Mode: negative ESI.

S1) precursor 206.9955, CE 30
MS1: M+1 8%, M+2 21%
145.0121 : 46 C5H5O5-
142.9968 : 590 C5H3O5-
115.0022 : 52 C4H3O4-
112.9863 : 230 C4HO4-
110.9248 : 39
99.0070 : 56 C4H3O3-
87.0071 : 1000 C3H3O3-
71.0121 : 58 C3H3O2-
70.9383 : 33
59.0122 : 165 C2H3O2-
Formula C6H8O6S ([M-H]-), rings plus double bonds: 3. No structure assigned. Observed at 5.3 min.

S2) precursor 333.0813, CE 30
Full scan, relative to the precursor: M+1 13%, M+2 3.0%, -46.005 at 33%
174.9743 : 72
165.0181 : 133 C8H5O4-
109.0279 : 1000 C6H5O2-
107.8718 : 71
89.0228 : 69 C3H5O3-
76.0353 : 61
71.0121 : 824 C3H3O2-
59.0123 : 341 C2H3O2-
Best ion formula, uncertain: C13H17O10-. Observed at 5.0 min.

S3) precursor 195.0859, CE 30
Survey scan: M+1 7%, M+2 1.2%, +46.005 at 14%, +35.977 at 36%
195.0858 : 868 C7H15O6- precursor
177.0753 : 73
163.0598 : 39 C6H11O5-
150.9139 : 94
145.0490 : 66
129.0540 : 52
127.0385 : 31
119.0329 : 37 C4H7O4-
117.0539 : 31 C5H9O3-
115.0381 : 70 C5H7O3-
113.0222 : 30 C5H5O3-
109.0280 : 31 C6H5O2-
103.0383 : 50 C4H7O3-
101.0227 : 540 C4H5O3-
99.0434 : 34 C5H7O2-
97.0279 : 171 C5H5O2-
89.0228 : 451 C3H5O3-
88.0149 : 38
87.0433 : 41 C4H7O2-
87.0070 : 49 C3H3O3-
85.0278 : 157 C4H5O2-
83.0121 : 100 C4H3O2-
81.0328 : 36 C5H5O-
73.0278 : 133 C3H5O2-
71.0122 : 1000 C3H3O2-
69.0328 : 53
59.0122 : 915 C2H3O2-
55.0173 : 35 C3H3O-
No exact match. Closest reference: Mannitol, OCC(O)C(O)C(O)C(O)CO ([M+HCOO]- 227.0772), shifted by -31.9898 (-O2). Ion C7H15O6-, neutral C6H14O4. Probably two oxygens fewer; the site is not known. The formula is firmer than the structure. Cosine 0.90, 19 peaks. Observed at 5.4 min.

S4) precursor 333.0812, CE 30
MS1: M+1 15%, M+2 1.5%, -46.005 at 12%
287.0753 : 725 C12H15O8-
198.8375 : 222
191.0332 : 101 C10H7O4-
161.0443 : 303 C6H9O5-
136.8851 : 64
124.0151 : 66
113.0227 : 1000 C5H5O3-
101.0227 : 106 C4H5O3-
99.0072 : 253 C4H3O3-
95.0122 : 102 C5H3O2-
89.0229 : 89 C3H5O3-
85.0278 : 294 C4H5O2-
84.0714 : 61
71.0123 : 613 C3H3O2-
59.0339 : 54
59.0122 : 137 C2H3O2-
Composition C13H17O10-; not identified further. Observed at 4.3 min.

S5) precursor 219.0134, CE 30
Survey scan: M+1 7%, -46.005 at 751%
112.9868 : 1000 C4HO4-
111.0069 : 691 C5H3O3-
87.0785 : 572
71.0121 : 468 C3H3O2-
Composition C7H7O8-; not identified further. Observed at 4.7 min.

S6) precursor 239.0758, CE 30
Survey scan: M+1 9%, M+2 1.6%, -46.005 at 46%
223.0266 : 49
219.0671 : 156
194.9044 : 34
193.0703 : 1000 C7H13O6-
161.0442 : 151 C6H9O5-
116.9272 : 43
113.0227 : 918 C5H5O3-
101.0227 : 47 C4H5O3-
99.0071 : 47 C4H3O3-
95.0122 : 143 C5H3O2-
85.0279 : 159 C4H5O2-
71.0122 : 315 C3H3O2-
59.0123 : 98 C2H3O2-
Composition C8H15O8-; not identified further. Observed at 3.5 min.

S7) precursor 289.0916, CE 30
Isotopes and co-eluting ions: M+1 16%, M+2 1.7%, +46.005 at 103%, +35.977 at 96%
289.0916 : 118 C12H17O8- precursor
236.2708 : 57
167.0686 : 54 C9H11O3-
163.0596 : 1000 C6H11O5-
125.0231 : 72 C6H5O3-
113.0239 : 74 C5H5O3-
101.0227 : 684 C4H5O3-
89.0228 : 114 C3H5O3-
85.0276 : 375 C4H5O2-
73.0280 : 86 C3H5O2-
71.0122 : 444 C3H3O2-
59.0122 : 436
52.9871 : 49
C12H17O8-; most likely C12H18O8 as [M-H]-. No structure assigned. Observed at 4.4 min.

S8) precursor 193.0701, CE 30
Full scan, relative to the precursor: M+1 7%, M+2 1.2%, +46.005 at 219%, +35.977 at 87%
193.0703 : 68 C7H13O6- precursor
161.0446 : 40 C6H9O5-
113.0226 : 1000 C5H5O3-
101.0225 : 70 C4H5O3-
99.0071 : 83 C4H3O3-
95.0121 : 276 C5H3O2-
89.0228 : 37
85.0278 : 564 C4H5O2-
83.0120 : 58 C4H3O2-
73.0277 : 69 C3H5O2-
71.0122 : 604 C3H3O2-
59.0122 : 103 C2H3O2-
57.0329 : 60
55.0174 : 39
Composition C7H13O6-; not identified further. Class: Organooxygen compounds. Possibly an in-source product of S6. Observed at 3.5 min.

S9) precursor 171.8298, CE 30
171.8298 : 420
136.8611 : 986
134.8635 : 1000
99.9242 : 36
Not annotated. Observed at 3.9 min.

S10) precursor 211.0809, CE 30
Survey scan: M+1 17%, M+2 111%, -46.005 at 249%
165.0750 : 1000 C6H13O5-
158.9649 : 57
142.9963 : 64
59.0123 : 67 C2H3O2-
Composition C7H15O7-; not identified further. Observed at 5.5 min.

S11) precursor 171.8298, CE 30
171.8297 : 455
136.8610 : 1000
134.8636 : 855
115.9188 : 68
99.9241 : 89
No annotation. Observed at 4.5 min.

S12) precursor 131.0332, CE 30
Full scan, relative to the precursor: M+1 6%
131.0330 : 83 C5H7O4- precursor
113.0219 : 92
101.8794 : 74
87.0434 : 1000 C4H7O2-
69.0331 : 65 C4H5O-
Composition C5H7O4-; not identified further. Observed at 2.9 min.

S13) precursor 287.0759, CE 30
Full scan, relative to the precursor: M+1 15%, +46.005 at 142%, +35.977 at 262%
163.0602 : 438 C6H11O5-
161.0423 : 120
101.0228 : 275 C4H5O3-
73.0281 : 120 C3H5O2-
71.0124 : 1000 C3H3O2-
59.0123 : 492 C2H3O2-
Best ion formula, uncertain: C12H15O8-. Observed at 3.1 min.

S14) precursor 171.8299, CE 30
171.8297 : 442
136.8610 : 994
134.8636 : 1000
Unknown. Observed at 3.6 min.

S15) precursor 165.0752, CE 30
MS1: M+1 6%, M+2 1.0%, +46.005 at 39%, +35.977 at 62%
165.0752 : 698 C6H13O5- precursor
147.0645 : 149 C6H11O4-
121.0278 : 99
115.0383 : 41 C5H7O3-
103.0381 : 96 C4H7O3-
101.0227 : 493 C4H5O3-
89.0228 : 593 C3H5O3-
87.0433 : 90 C4H7O2-
85.0279 : 358 C4H5O2-
83.0484 : 48 C5H7O-
81.0327 : 31
73.0277 : 343 C3H5O2-
71.0122 : 1000 C3H3O2-
69.0328 : 42 C4H5O-
59.0122 : 926 C2H3O2-
57.0329 : 43
Composition C6H13O5-; not identified further. Observed at 5.5 min.

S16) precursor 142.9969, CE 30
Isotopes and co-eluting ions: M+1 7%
142.9968 : 1000 C5H3O5- precursor
124.9865 : 307
112.9861 : 136 C4HO4-
107.0727 : 51
107.0645 : 70
96.9917 : 88 C4HO3-
71.0121 : 296 C3H3O2-
59.0123 : 67 C2H3O2-
53.0018 : 84 C3HO-
Composition C5H3O5-; not identified further. Observed at 4.7 min.

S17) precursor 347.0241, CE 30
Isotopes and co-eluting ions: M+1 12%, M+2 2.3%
248.1419 : 106
202.1672 : 196
199.9657 : 102
173.0078 : 662 C6H5O6-
142.9973 : 1000 C5H3O5-
112.9863 : 676 C4HO4-
111.0070 : 161 C5H3O3-
99.0071 : 242 C4H3O3-
71.0121 : 217 C3H3O2-
Composition C12H11O12-; not identified further. Observed at 4.7 min.

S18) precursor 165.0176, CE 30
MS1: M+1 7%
165.0177 : 105 C8H5O4- precursor
121.0277 : 1000 C7H5O2-
75.0071 : 36
C8H5O4-; most likely C8H6O4 as [M-H]-. No structure assigned. Observed at 2.9 min.

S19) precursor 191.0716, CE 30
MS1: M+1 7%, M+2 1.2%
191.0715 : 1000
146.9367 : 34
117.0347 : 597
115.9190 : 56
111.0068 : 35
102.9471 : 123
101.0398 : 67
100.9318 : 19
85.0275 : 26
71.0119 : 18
Not annotated. Observed at 2.9 min.

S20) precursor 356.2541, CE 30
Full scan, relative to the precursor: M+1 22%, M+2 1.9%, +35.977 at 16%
356.2540 : 954 C18H34N3O4- precursor
312.2639 : 255 C17H34N3O2-
225.1597 : 272 C12H21N2O2-
199.1800 : 182 C11H23N2O-
197.1647 : 38
130.0856 : 1000 C6H12NO2-
129.1015 : 116 C6H13N2O-
Composition C18H34N3O4-; not identified further. Observed at 5.6 min.

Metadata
Species: Homo sapiens
Instrument: Thermo Q Exactive Plus Orbitrap
Preparation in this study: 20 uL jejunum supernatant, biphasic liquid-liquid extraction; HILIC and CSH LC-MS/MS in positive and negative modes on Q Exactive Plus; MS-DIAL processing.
Method: HILIC, negative mode
Material: jejunum lumen supernatant
Time: time point 1
Run details: factor: Time point 1
Title: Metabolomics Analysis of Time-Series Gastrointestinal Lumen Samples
